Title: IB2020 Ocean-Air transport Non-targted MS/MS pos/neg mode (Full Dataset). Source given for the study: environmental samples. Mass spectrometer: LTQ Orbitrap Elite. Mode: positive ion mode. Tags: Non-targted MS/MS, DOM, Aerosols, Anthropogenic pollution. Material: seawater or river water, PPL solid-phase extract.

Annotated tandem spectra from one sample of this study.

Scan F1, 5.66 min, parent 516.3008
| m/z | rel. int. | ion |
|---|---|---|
| 161.0802 | 103 | C7H13O4+ |
| 117.0539 | 999 | C5H9O3+ |
| 101.0590 | 429 | C5H9O2+ |
| 59.0487 | 60 | C3H7O+ |
What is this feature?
Likely formula C22H42O12 ([M+NH4]+, ion C22H46NO12+). Class: Carboxylic acids and derivatives.
Ranked candidates for C22H42O12 [M+NH4]+: CCOC(=O)CCOCCOCCOCCOCCOCCOCCOCCOCC(=O)OC 6% | COC(=O)COCCOCCOCCOCCOCCOCCOCCOCCOCC(C)=O (in silico) 5% | COC(=O)CCCOCCOCCOCCOCCOCCOCCOCCOCC(=O)OC (in silico) 3% | not listed 86%

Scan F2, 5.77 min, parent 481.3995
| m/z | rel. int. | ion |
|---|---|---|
| 481.3974 | 999 | precursor |
| 342.2625 | 132 | C19H36NO4+ |
| 140.1428 | 434 | C9H18N+ |
| 123.1161 | 26 | C9H15+ |
| 84.0798 | 17 |  |
| 58.0647 | 55 | C3H8N+ |
Best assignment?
Likely formula C28H52N2O4 ([M+H]+, ion C28H53N2O4+).
Ranked candidates for C28H52N2O4 [M+H]+: Bis(2,2,6,6-tetramethyl-4-piperidyl)sebacate, CC1(C)CC(OC(=O)CCCCCCCCC(=O)OC2CC(C)(C)NC(C)(C)C2)CC(C)(C)N1 30% | CCCCCCCC(C(=O)OC1CC(C)(C)NC(C)(C)C1)C(=O)OC1CC(C)(C)NC(C)(C)C1 4% | not listed 66%

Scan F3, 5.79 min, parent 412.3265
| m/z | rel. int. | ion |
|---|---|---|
| 394.2785 | 219 |  |
| 394.2014 | 99 |  |
| 393.2740 | 112 |  |
| 352.1594 | 97 |  |
| 288.1597 | 153 |  |
| 258.1855 | 126 |  |
| 233.1753 | 144 |  |
| 202.1596 | 103 |  |
| 175.1316 | 332 | C9H19O3+ |
| 131.0701 | 129 | C6H11O3+ |
| 117.0905 | 999 | C6H13O2+ |
| 117.0542 | 61 | C5H9O3+ |
| 115.0752 | 134 | C6H11O2+ |
| 59.0487 | 512 | C3H7O+ |
What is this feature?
Likely formula C20H42O7 ([M+NH4]+, ion C20H46NO7+). Class: Organooxygen compounds.
Ranked candidates for C20H42O7 [M+NH4]+: CCOC(C)COC(C)COC(C)COC(C)COC(C)COC(C)CO 44% | CCOCC(C)OCC(C)OCC(C)OCC(C)OCC(C)OCC(C)O 27% | not listed 29%

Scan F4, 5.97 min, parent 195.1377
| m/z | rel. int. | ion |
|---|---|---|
| 195.1368 | 999 | precursor |
| 177.1268 | 302 | C12H17O+ (H2O lost) |
| 163.0749 | 31 |  |
| 159.1164 | 33 |  |
| 153.0904 | 32 |  |
| 149.1319 | 97 | C11H17+ (CH2O2 lost) |
| 137.0956 | 855 | C9H13O+ (C3H6O lost) |
| 135.1164 | 136 | C10H15+ (C2H4O2 lost) |
| 135.0799 | 80 | C9H11O+ (C3H8O lost) |
| 121.1006 | 249 | C9H13+ (C3H6O2 lost) |
| 119.0850 | 30 |  |
| 111.0799 | 70 | C7H11O+ (C5H8O lost) |
| 107.0850 | 42 | C8H11+ (C4H8O2 lost) |
| 85.0657 | 34 |  |
Annotation?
Composition C12H19O2+; not identified further.

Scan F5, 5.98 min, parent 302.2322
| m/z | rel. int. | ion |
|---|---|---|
| 302.2318 | 832 | precursor |
| 229.1984 | 130 |  |
| 228.1951 | 999 | C13H26NO2+ (C3H6O2 lost) |
| 190.1068 | 68 | C8H16NO4+ |
| 130.0858 | 167 | C6H12NO2+ |
| 116.0701 | 82 | C5H10NO2+ |
What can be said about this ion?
Composition C16H32NO4+; not identified further.

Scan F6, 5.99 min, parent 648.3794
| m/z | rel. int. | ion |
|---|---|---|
| 509.2089 | 109 |  |
| 508.2054 | 63 |  |
| 465.2224 | 23 |  |
| 161.0804 | 81 | C7H13O4+ |
| 133.0858 | 30 |  |
| 117.0540 | 999 | C5H9O3+ |
| 101.0591 | 556 | C5H9O2+ |
| 89.0590 | 28 |  |
| 59.0487 | 75 | C3H7O+ |
Which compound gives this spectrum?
Likely formula C28H54O15 ([M+NH4]+, ion C28H58NO15+). Class: Carboxylic acids and derivatives.
Ranked candidates for C28H54O15 [M+NH4]+: CCOC(=O)CCOCCOCCOCCOCCOCCOCCOCCOCCOCCOCCOCC(=O)OC 15% | CCC(=O)OCCOCCOCCOCCOCCOCCOCCOCCOCCOCCOCCOCC(=O)OC (in silico) 6% | COC(=O)CCOCCOCCOCCOCCOCCOCCOCCOCCOCCOCCOCCOC(C)=O 4% | not listed 75%

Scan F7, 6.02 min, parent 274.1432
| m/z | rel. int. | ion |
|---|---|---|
| 274.1428 | 999 | precursor |
| 203.1268 | 16 |  |
| 200.1631 | 21 |  |
| 189.0539 | 402 | C11H9O3+ (C5H11N lost) |
| 170.1171 | 20 | C9H16NO2+ |
| 161.0587 | 17 | C10H9O2+ |
| 154.0213 | 15 |  |
| 153.0182 | 15 |  |
| 152.1063 | 37 | C9H14NO+ |
| 147.0435 | 23 | C9H7O2+ |
| 123.0435 | 24 | C7H7O2+ |
| 112.0752 | 26 | C6H10NO+ |
| 90.0907 | 23 | C4H12NO+ |
| 86.0959 | 40 | C5H12N+ |
Annotation?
Composition C16H20NO3+; not identified further.

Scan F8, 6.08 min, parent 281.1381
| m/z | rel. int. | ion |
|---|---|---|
| 263.1622 | 310 |  |
| 253.1582 | 383 |  |
| 253.1206 | 434 |  |
| 253.0824 | 274 |  |
| 249.1088 | 390 |  |
| 235.1319 | 319 | C14H19O3+ (CH2O2 lost) |
| 235.1116 | 281 |  |
| 231.1010 | 513 | C14H15O3+ (CH6O2 lost) |
| 221.1324 | 268 |  |
| 221.1162 | 999 | C13H17O3+ (C2H4O2 lost) |
| 221.0793 | 286 | C12H13O4+ (C3H8O lost) |
| 207.1006 | 372 | C12H15O3+ (C3H6O2 lost) |
| 203.1055 | 605 | C13H15O2+ (C2H6O3 lost) |
| 189.0902 | 324 | C12H13O2+ (C3H8O3 lost) |
Which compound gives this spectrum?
Composition C15H21O5+; not identified further.
Ranked candidates for C15H20O5 [M+H]+: C=C1C(=O)OC2C1CCC(C)C1(CCC(=O)O1)C2(C)O 22% | CC1=C2CCC(C)C3(O)CCC(=O)OC3(C)C2OC1=O 15% | not listed 63%

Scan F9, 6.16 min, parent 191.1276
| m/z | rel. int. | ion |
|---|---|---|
| 173.1317 | 64 |  |
| 173.0954 | 99 |  |
| 163.1111 | 134 |  |
| 163.0746 | 96 |  |
| 159.0796 | 39 |  |
| 149.0955 | 122 |  |
| 149.0592 | 51 |  |
| 145.1004 | 136 |  |
| 135.0795 | 75 |  |
| 135.0646 | 77 | C5H11O4+ (C4H8 lost) |
| 131.0848 | 210 |  |
| 117.0540 | 999 | C5H9O3+ (C4H10O lost) |
| 103.0384 | 195 | C4H7O3+ (C5H12O lost) |
| 59.0495 | 86 | C3H7O+ |
Best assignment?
Likely formula C9H18O4 ([M+H]+, ion C9H19O4+).

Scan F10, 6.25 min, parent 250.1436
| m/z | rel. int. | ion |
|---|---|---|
| 250.1428 | 999 | precursor |
| 232.1322 | 11 | C14H18NO2+ (H2O lost) |
| 218.1170 | 5 |  |
| 191.1297 | 12 |  |
| 190.1220 | 156 | C12H16NO+ (C2H4O2 lost) |
| 172.1113 | 9 | C12H14N+ (C2H6O3 lost) |
| 162.1273 | 17 | C11H16N+ (C3H4O3 lost) |
| 162.0907 | 27 | C10H12NO+ (C4H8O2 lost) |
| 154.0852 | 5 |  |
| 134.0959 | 13 | C9H12N+ |
| 97.0642 | 36 | C6H9O+ |
| 94.0647 | 5 |  |
What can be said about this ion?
Composition C14H20NO3+; not identified further.

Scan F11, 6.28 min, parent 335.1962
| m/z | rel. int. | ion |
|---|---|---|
| 335.1937 | 31 | precursor |
| 307.2007 | 38 |  |
| 303.1694 | 115 | C17H23N2O3+ (CH4O lost) |
| 276.1781 | 30 |  |
| 275.1747 | 205 | C16H23N2O2+ (C2H4O2 lost) |
| 261.1590 | 39 |  |
| 233.1643 | 26 |  |
| 210.1118 | 130 | C11H16NO3+ |
| 183.1203 | 81 |  |
| 182.1169 | 999 | C10H16NO2+ |
| 178.0858 | 314 | C10H12NO2+ |
| 150.0909 | 230 | C9H12NO+ |
| 126.0909 | 131 | C7H12NO+ |
| 108.0803 | 101 | C7H10N+ |
What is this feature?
Likely formula C18H26N2O4 ([M+H]+, ion C18H27N2O4+).

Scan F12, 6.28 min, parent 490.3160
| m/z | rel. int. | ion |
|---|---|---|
| 490.3147 | 999 | precursor |
| 480.0006 | 18 |  |
| 472.3038 | 640 | C28H42NO5+ (H2O lost) |
| 462.3226 | 27 |  |
| 454.2934 | 29 | C28H40NO4+ (2 H2O lost) |
| 444.3090 | 16 |  |
| 416.3138 | 155 | C26H42NO3+ (C2H2O3 lost) |
| 332.2603 | 13 |  |
| 110.0959 | 441 | C7H12N+ |
Which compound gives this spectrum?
Composition C28H44NO6+; not identified further.
Ranked candidates for C28H43NO6 [M+H]+: Borrelidin, CC1CC(C)CC(C)C(O)C(C#N)=CC=CCC(C2CCCC2C(=O)O)OC(=O)CC(O)C(C)C1 14% | not listed 86%

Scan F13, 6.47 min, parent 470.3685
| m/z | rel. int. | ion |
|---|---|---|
| 455.9966 | 41 |  |
| 354.1425 | 34 |  |
| 330.2262 | 55 |  |
| 251.1847 | 43 | C12H27O5+ |
| 233.1730 | 90 | C12H25O4+ |
| 175.1322 | 354 | C9H19O3+ |
| 145.0848 | 42 | C7H13O3+ |
| 131.0696 | 142 | C6H11O3+ |
| 117.0904 | 999 | C6H13O2+ |
| 117.0538 | 114 | C5H9O3+ |
| 115.0747 | 119 | C6H11O2+ |
| 99.0796 | 45 | C6H11O+ |
| 59.0487 | 577 | C3H7O+ |
| 57.0333 | 57 | C3H5O+ |
What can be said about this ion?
Likely formula C23H48O8 ([M+NH4]+, ion C23H52NO8+). Class: Organooxygen compounds.
Ranked candidates for C23H48O8 [M+NH4]+: CCOCC(C)OCC(C)OCC(C)OCC(C)OCC(C)OCC(C)OCC(C)O 19% | CCOC(C)COC(C)COC(C)COC(C)COC(C)COC(C)COC(C)CO 18% | not listed 63%

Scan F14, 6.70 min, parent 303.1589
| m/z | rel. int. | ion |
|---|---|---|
| 303.1588 | 999 | precursor |
| 285.1827 | 58 |  |
| 285.1474 | 776 | C18H21O3+ (H2O lost) |
| 271.1400 | 138 |  |
| 267.1371 | 122 | C18H19O2+ (2 H2O lost) |
| 257.1523 | 95 | C17H21O2+ (CH2O2 lost) |
| 247.0954 | 639 | C14H15O4+ (C4H8 lost) |
| 243.1363 | 208 | C16H19O2+ (C2H4O2 lost) |
| 243.1002 | 73 | C15H15O3+ (C3H8O lost) |
| 229.1978 | 65 |  |
| 229.1199 | 50 |  |
| 225.1267 | 95 | C16H17O+ (C2H6O3 lost) |
| 217.0851 | 57 | C13H13O3+ (C5H10O lost) |
| 187.0745 | 71 | C12H11O2+ |
What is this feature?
Composition C18H23O4+; not identified further.

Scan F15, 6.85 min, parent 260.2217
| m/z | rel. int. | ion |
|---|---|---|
| 260.2199 | 436 | precursor |
| 245.1317 | 44 |  |
| 245.0960 | 52 |  |
| 244.0515 | 148 |  |
| 240.0560 | 160 |  |
| 228.1007 | 132 |  |
| 216.0557 | 133 |  |
| 200.1052 | 94 |  |
| 199.1686 | 914 | C12H23O2+ (C2H7NO lost) |
| 171.1375 | 249 | C10H19O2+ (C4H11NO lost) |
| 134.0807 | 258 | C5H12NO3+ |
| 116.0700 | 370 | C5H10NO2+ |
| 106.0856 | 242 | C4H12NO2+ |
| 88.0752 | 999 | C4H10NO+ |
Best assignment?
Likely formula C14H29NO3 ([M+H]+, ion C14H30NO3+). Class: Fatty Acyls.
Ranked candidates for C14H29NO3 [M+H]+: N,N-bis(2-hydroxyethyl)decanamide, CCCCCCCCCC(=O)N(CCO)CCO 30% | 2-(2-hydroxyethylamino)ethyl decanoate, CCCCCCCCCC(=O)OCCNCCO 9% | not listed 61%

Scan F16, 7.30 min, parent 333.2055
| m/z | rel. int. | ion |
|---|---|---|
| 333.2051 | 999 | precursor |
| 315.1949 | 254 | C20H27O3+ (H2O lost) |
| 315.1614 | 30 |  |
| 297.1839 | 75 | C20H25O2+ (2 H2O lost) |
| 287.1994 | 32 | C19H27O2+ (CH2O2 lost) |
| 287.1684 | 26 |  |
| 273.1839 | 55 | C18H25O2+ (C2H4O2 lost) |
| 273.1447 | 31 |  |
| 271.2049 | 41 | C19H27O+ (CH2O3 lost) |
| 255.1379 | 27 |  |
| 217.1580 | 59 | C15H21O+ |
| 199.1476 | 32 | C15H19+ |
| 139.0751 | 38 | C8H11O2+ |
| 109.0644 | 29 | C7H9O+ |
What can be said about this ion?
Composition C20H29O4+; not identified further.

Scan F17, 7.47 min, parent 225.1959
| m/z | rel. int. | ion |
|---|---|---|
| 225.1956 | 999 | precursor |
| 143.1175 | 20 | C7H15N2O+ from *NC(=O)NC1CCCCC1 |
| 101.1149 | 5 |  |
| 100.1116 | 125 | C6H14N+ from *NC1CCCCC1 |
| 83.0851 | 5 | C6H11+ from *C1CCCCC1 |
Annotation?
C13H24N2O, seen as [M+H]+; assigned to Dicyclohexylurea, O=C(NC1CCCCC1)NC1CCCCC1. Class: Organic carbonic acids and derivatives.
Ranked candidates for C13H24N2O [M+H]+: Dicyclohexylurea, O=C(NC1CCCCC1)NC1CCCCC1 98% | not listed 2%

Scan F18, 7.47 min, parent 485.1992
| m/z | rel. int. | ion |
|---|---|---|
| 485.1970 | 999 | precursor |
| 386.1485 | 33 |  |
| 385.1453 | 219 | C16H26NaO9+ |
| 382.1541 | 90 |  |
| 381.1505 | 523 | C17H26NaO8+ |
| 300.1123 | 85 |  |
| 299.1089 | 664 | C12H20NaO7+ |
| 296.1173 | 119 |  |
| 295.1141 | 879 | C13H20NaO6+ |
| 281.0984 | 129 | C12H18NaO6+ |
| 213.0726 | 207 | C8H14NaO5+ |
| 210.0805 | 20 |  |
| 209.0776 | 229 | C9H14NaO4+ |
| 195.0620 | 155 | C8H12NaO4+ |
What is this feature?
Likely formula C21H34O11 ([M+Na]+, ion C21H34NaO11+). Class: Carboxylic acids and derivatives.
Ranked candidates for C21H34O11 [M+Na]+: COC(=O)CC(C)OC(=O)CC(C)OC(=O)CC(C)OC(=O)CC(C)OC(=O)CC(C)O (in silico) 23% | not listed 77%

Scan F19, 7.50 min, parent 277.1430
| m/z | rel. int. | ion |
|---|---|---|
| 277.1413 | 913 | precursor |
| 259.1680 | 54 |  |
| 259.1316 | 78 | C16H19O3+ (H2O lost) |
| 245.1160 | 85 | C15H17O3+ (CH4O lost) |
| 235.1302 | 31 |  |
| 231.1367 | 33 |  |
| 217.1215 | 495 | C14H17O2+ (C2H4O2 lost) |
| 203.1055 | 41 | C13H15O2+ (C3H6O2 lost) |
| 199.1111 | 61 | C14H15O+ (C2H6O3 lost) |
| 193.0819 | 33 |  |
| 193.0488 | 999 | C10H9O4+ (C6H12 lost) |
| 189.1262 | 38 |  |
| 175.1113 | 56 | C12H15O+ |
| 161.0593 | 56 | C10H9O2+ |
What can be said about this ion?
Composition C16H21O4+; not identified further.

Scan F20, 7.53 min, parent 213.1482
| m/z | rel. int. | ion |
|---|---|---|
| 213.1481 | 278 | precursor |
| 195.1374 | 999 | C12H19O2+ (H2O lost) |
| 185.0954 | 40 |  |
| 177.1268 | 79 | C12H17O+ (2 H2O lost) |
| 167.1425 | 89 | C11H19O+ (CH2O2 lost) |
| 153.0906 | 37 | C9H13O2+ (C3H8O lost) |
| 149.1320 | 106 | C11H17+ (CH2O2 + H2O lost) |
| 139.1112 | 122 | C9H15O+ (C3H6O2 lost) |
| 139.0749 | 83 | C8H11O2+ (C4H10O lost) |
| 135.1163 | 37 | C10H15+ (C2H6O3 lost) |
| 129.0541 | 43 |  |
| 125.0592 | 97 |  |
| 121.1007 | 131 | C9H13+ (C3H8O3 lost) |
| 83.0850 | 57 |  |
Which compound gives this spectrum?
Level 3: related to the [M+H]+ ion of Loliolide, CC1(C)CC(O)CC2(C)OC(=O)C=C12, with +CH4 (+16.0313 Da). Likely C12H20O3, observed as [M+H]+. Treat the relationship as a lead only.

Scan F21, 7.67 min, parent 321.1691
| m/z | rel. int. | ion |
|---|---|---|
| 321.1699 | 560 | precursor |
| 303.1941 | 24 |  |
| 289.1797 | 26 |  |
| 271.1687 | 23 |  |
| 261.1476 | 999 | C16H21O3+ (C2H4O2 lost) |
| 255.0854 | 64 |  |
| 243.1375 | 33 |  |
| 237.0750 | 142 | C12H13O5+ (C6H12 lost) |
| 231.1373 | 73 | C15H19O2+ (C3H6O3 lost) |
| 205.1217 | 23 |  |
| 177.0541 | 233 | C10H9O3+ |
| 147.0435 | 84 | C9H7O2+ |
| 117.0541 | 307 | C5H9O3+ |
| 59.0487 | 29 |  |
Annotation?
Likely formula C18H24O5 ([M+H]+, ion C18H25O5+).

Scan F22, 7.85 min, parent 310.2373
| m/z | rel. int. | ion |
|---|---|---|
| 310.2368 | 999 | precursor |
| 159.1205 | 19 |  |
| 159.1017 | 9 | C8H15O3+ |
| 158.1171 | 222 | C8H16NO2+ |
| 153.1268 | 8 |  |
| 141.1101 | 7 |  |
| 141.0906 | 13 | C8H13O2+ |
| 140.1066 | 72 | C8H14NO+ |
| 135.1164 | 10 | C10H15+ |
| 123.0800 | 11 | C8H11O+ |
| 99.0800 | 12 | C6H11O+ |
| 95.0851 | 6 |  |
| 81.0694 | 7 |  |
Best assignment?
Composition C18H32NO3+; not identified further.

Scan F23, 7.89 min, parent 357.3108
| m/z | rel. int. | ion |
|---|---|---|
| 241.2348 | 156 |  |
| 240.2314 | 999 | C15H30NO+ |
Which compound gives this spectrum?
Composition C20H41N2O3+; not identified further.
Ranked candidates for C20H41N2O3 [M]+: CCCCCCCCCCCC(=O)NCCC[N+](C)(C)CC(=O)OC 30% | CCCCCCCCCCCC(=O)NCCC[N+](C)(C)CCC(=O)O (in silico) 5% | CCCCCCCCCCCC(=O)NCCC[N+](C)(C)C(C)C(=O)O (in silico) 3% | not listed 62%

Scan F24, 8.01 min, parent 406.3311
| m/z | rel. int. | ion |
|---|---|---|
| 388.3196 | 999 | C25H42NO2+ (H2O lost) |
| 371.2929 | 980 | C25H39O2+ (H2O + NH3 lost) |
| 339.2671 | 174 | C24H35O+ (CH9NO2 lost) |
| 321.2568 | 102 | C24H33+ (CH11NO3 lost) |
| 289.2165 | 80 |  |
| 275.1982 | 69 |  |
| 261.1834 | 102 | C17H25O2+ |
| 235.1676 | 99 | C15H23O2+ |
| 215.1788 | 98 | C16H23+ |
| 209.1520 | 71 | C13H21O2+ |
| 163.1470 | 69 | C12H19+ |
| 161.1317 | 66 | C12H17+ |
| 147.1165 | 65 | C11H15+ |
| 135.1163 | 69 | C10H15+ |
Identity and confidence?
Likely formula C25H43NO3 ([M+H]+, ion C25H44NO3+). Class: Steroids and steroid derivatives.
Ranked candidates for C25H43NO3 [M+H]+: COC(=O)CCC(C)C1CCC2C3CCC4CC(N)CCC4(C)C3CC(O)C12C (in silico) 11% | COC(=O)CCC(C)C1CCC2C3C(O)CC4CC(N)CCC4(C)C3CCC12C 4% | COC(=O)CCC(C)C1CCC2C3CCC4CC(O)CCC4(C)C3CC(N)C12C 3% | not listed 82%

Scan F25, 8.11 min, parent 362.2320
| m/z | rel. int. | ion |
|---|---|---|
| 362.2373 | 437 |  |
| 344.2211 | 209 | C21H30NO3+ (H2O lost) |
| 210.1117 | 999 | C11H16NO3+ |
| 192.1012 | 812 | C11H14NO2+ |
| 175.0748 | 88 | C11H11O2+ |
| 174.0907 | 348 | C11H12NO+ |
| 153.1269 | 37 |  |
| 135.1167 | 49 | C10H15+ |
| 129.0697 | 65 | C10H9+ |
| 88.0387 | 73 | C3H6NO2+ |
Identity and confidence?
Likely formula C21H31NO4 ([M+H]+, ion C21H32NO4+).

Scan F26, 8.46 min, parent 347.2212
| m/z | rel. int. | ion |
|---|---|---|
| 347.2209 | 199 | precursor |
| 317.2098 | 105 | C20H29O3+ (CH2O lost) |
| 316.1972 | 49 |  |
| 315.1941 | 999 | C20H27O3+ (CH4O lost) |
| 297.1836 | 65 | C20H25O2+ (CH6O2 lost) |
| 287.1996 | 30 |  |
| 269.1890 | 144 | C19H25O+ (C2H6O3 lost) |
| 251.1786 | 100 | C19H23+ (C2H8O4 lost) |
| 161.0953 | 23 |  |
| 121.1005 | 26 |  |
Which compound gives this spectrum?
Likely formula C21H30O4 ([M+H]+, ion C21H31O4+).

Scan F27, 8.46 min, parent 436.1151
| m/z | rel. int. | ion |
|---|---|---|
| 436.1203 | 123 |  |
| 418.2820 | 43 |  |
| 404.2355 | 41 |  |
| 390.0722 | 316 | C19H17ClNO6+ (C2H6O lost) |
| 362.0763 | 111 | C18H17ClNO5+ (C3H6O2 lost) |
| 348.0644 | 41 |  |
| 346.0828 | 64 | C18H17ClNO4+ (C3H6O3 lost) |
| 332.0674 | 146 | C17H15ClNO4+ |
| 330.0518 | 63 | C17H13ClNO4+ |
| 318.0514 | 402 | C16H13ClNO4+ |
| 317.0446 | 32 |  |
| 314.0581 | 35 |  |
| 286.0252 | 999 | C15H9ClNO3+ |
| 253.0444 | 51 |  |
Identity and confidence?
Likely formula C21H22ClNO7 ([M+H]+, ion C21H23ClNO7+). Class: Benzene and substituted derivatives.
Ranked candidates for C21H22ClNO7 [M+H]+: CCOC(=O)c1c(COCC(=O)OC)nc(C)c(C(=O)OC)c1-c1ccccc1Cl (in silico) 19% | CCOC(=O)c1c(C)nc(COCC(=O)O)c(C(=O)OCC)c1-c1ccccc1Cl (in silico) 3% | not listed 78%

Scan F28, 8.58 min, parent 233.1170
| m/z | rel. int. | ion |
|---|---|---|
| 233.1163 | 999 | precursor |
| 215.1427 | 46 |  |
| 209.0374 | 40 |  |
| 205.1213 | 158 | C13H17O2+ (CO lost) |
| 201.1266 | 40 |  |
| 201.0903 | 33 | C13H13O2+ (CH4O lost) |
| 187.1473 | 45 |  |
| 187.1109 | 111 | C13H15O+ (CH2O2 lost) |
| 177.0902 | 137 | C11H13O2+ (C3H4O lost) |
| 173.1318 | 75 |  |
| 173.0955 | 545 | C12H13O+ (C2H4O2 lost) |
| 159.1165 | 70 | C12H15+ (C2H2O3 lost) |
| 145.1006 | 129 | C11H13+ (C3H4O3 lost) |
Annotation?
Composition C14H17O3+; not identified further.

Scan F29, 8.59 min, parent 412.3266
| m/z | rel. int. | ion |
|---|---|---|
| 412.3247 | 361 | precursor |
| 394.2422 | 106 |  |
| 394.2014 | 155 |  |
| 380.1898 | 145 |  |
| 323.2573 | 249 | C20H35O3+ (H11NO4 lost) |
| 284.2941 | 143 | C18H38NO+ |
| 283.1755 | 193 |  |
| 201.1853 | 97 |  |
| 177.1120 | 249 | C8H17O4+ |
| 133.0854 | 905 | C6H13O3+ |
| 124.1115 | 155 |  |
| 107.0702 | 89 | C4H11O3+ |
| 89.0592 | 999 | C4H9O2+ |
| 71.0850 | 251 | C5H11+ |
Best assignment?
Likely formula C20H42O7 ([M+NH4]+, ion C20H46NO7+). Class: Organooxygen compounds.
Ranked candidates for C20H42O7 [M+NH4]+: CCCCCCCCOCCOCCOCCOCCOCCOCCO 47% | CCCCC(CC)COCCOCCOCCOCCOCCOCCO 4% | not listed 49%

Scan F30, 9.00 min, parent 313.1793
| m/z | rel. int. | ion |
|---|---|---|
| 313.1786 | 999 | precursor |
| 296.2936 | 32 |  |
| 295.1683 | 111 | C20H23O2+ (H2O lost) |
| 285.1846 | 33 | C19H25O2+ (CO lost) |
| 282.2783 | 32 |  |
| 281.1537 | 51 |  |
| 267.1733 | 164 | C19H23O+ (CH2O2 lost) |
| 253.1574 | 64 | C18H21O+ (C2H4O2 lost) |
| 253.1219 | 40 | C17H17O2+ (C3H8O lost) |
| 239.1429 | 38 | C17H19O+ (C3H6O2 lost) |
| 211.1109 | 58 | C15H15O+ |
| 197.0953 | 62 | C14H13O+ |
| 185.0954 | 696 | C13H13O+ |
| 95.0849 | 34 | C7H11+ |
Which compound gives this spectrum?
Composition C20H25O3+; not identified further.
